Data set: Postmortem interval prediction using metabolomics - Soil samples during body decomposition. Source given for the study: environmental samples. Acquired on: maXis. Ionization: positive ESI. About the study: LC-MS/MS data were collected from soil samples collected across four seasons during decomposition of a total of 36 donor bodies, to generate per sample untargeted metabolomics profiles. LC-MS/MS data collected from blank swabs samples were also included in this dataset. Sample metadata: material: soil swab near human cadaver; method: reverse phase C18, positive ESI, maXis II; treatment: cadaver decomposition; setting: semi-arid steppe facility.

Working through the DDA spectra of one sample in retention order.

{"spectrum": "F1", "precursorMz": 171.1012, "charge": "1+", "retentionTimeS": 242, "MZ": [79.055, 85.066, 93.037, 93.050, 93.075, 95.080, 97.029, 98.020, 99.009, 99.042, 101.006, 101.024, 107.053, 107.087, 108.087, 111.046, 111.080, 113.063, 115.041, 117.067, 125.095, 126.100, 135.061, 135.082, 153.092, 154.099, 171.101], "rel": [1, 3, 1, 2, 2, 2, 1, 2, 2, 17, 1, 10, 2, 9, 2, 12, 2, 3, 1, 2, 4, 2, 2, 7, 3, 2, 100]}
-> Ion C9H15O3+, likely [M+H]+ of C9H14O3; structure open. (p = 0.91).
Annotated peaks: 79.055: C6H7+ (loss of C3H8O3); 85.066: C5H9O+ (loss of C4H6O2); 97.029: C5H5O2+ (loss of C4H10O); 99.009: C4H3O3+ (loss of C5H12); 99.042: C5H7O2+ (loss of C4H8O); 101.024: C4H5O3+ (loss of C5H10); 107.087: C8H11+ (loss of CH2O2 + H2O); 111.080: C7H11O+ (loss of C2H4O2); 125.095: C8H13O+ (loss of CH2O2); 135.082: C9H11O+ (loss of 2 H2O); 153.092: C9H13O2+ (loss of H2O); 171.101: C9H15O3+ precursor

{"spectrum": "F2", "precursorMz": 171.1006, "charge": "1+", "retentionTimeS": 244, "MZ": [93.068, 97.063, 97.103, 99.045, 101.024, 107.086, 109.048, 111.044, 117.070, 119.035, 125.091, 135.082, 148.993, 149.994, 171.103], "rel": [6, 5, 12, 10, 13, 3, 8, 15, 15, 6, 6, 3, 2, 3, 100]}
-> The ion is C9H15O3+. (p = 0.95).
Candidates for C9H14O3 [M+H]+, with the chance of each: Aspilactonol A, CC(O)CCC1=CC(C)OC1=O (0.06); 5-methyl-3-(2-oxobutyl)-dihydrofuran-2-one, CCC(=O)CC1CC(C)OC1=O (0.03); 5-ethyl-3-propanoyloxolan-2-one, CCC(=O)C1CC(CC)OC1=O (0.03); none of these (0.88)
Annotated peaks: 99.045: C5H7O2+ (loss of C4H8O); 101.024: C4H5O3+ (loss of C5H10); 107.086: C8H11+ (loss of CH2O2 + H2O); 111.044: C6H7O2+ (loss of C3H8O); 117.070: C9H9+ (loss of 3 H2O); 135.082: C9H11O+ (loss of 2 H2O); 171.103: C9H15O3+ precursor

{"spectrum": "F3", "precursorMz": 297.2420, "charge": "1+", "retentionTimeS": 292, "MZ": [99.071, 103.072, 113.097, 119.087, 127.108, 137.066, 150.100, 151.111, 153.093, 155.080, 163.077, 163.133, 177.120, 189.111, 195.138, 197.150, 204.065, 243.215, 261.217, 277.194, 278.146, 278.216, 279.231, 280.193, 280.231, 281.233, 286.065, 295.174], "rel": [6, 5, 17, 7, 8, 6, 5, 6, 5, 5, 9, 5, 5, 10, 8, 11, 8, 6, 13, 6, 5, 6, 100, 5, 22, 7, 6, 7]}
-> The ion is C18H33O3+. (p = 0.92).
Annotated peaks: 113.097: C7H13O+; 119.087: C9H11+; 151.111: C10H15O+; 163.133: C8H19O3+; 195.138: C12H19O2+; 279.231: C18H31O2+ (loss of H2O)

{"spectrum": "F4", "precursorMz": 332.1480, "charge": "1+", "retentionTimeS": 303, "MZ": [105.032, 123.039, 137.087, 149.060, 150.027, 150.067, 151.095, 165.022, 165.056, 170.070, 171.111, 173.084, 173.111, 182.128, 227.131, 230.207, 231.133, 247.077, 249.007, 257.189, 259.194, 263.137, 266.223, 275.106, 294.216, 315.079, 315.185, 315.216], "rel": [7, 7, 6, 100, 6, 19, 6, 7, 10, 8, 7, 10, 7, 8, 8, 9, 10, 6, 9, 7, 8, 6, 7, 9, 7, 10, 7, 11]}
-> The ion is C18H22NO5+. (p = 0.92).
Annotated peaks: 105.032: C7H5O+; 149.060: C9H9O2+; 151.095: C6H15O4+; 165.056: C9H9O3+; 247.077: C17H11O2+ (loss of CH11NO3)

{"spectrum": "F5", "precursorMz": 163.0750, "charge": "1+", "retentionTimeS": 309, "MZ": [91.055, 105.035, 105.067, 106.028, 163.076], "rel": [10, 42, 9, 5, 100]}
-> The ion is C10H11O2+. Possibly formed in the source. (p = 0.92).
Annotated peaks: 91.055: C7H7+ (loss of C3H4O2); 105.035: C7H5O+ (loss of C3H6O); 163.076: C10H11O2+ precursor
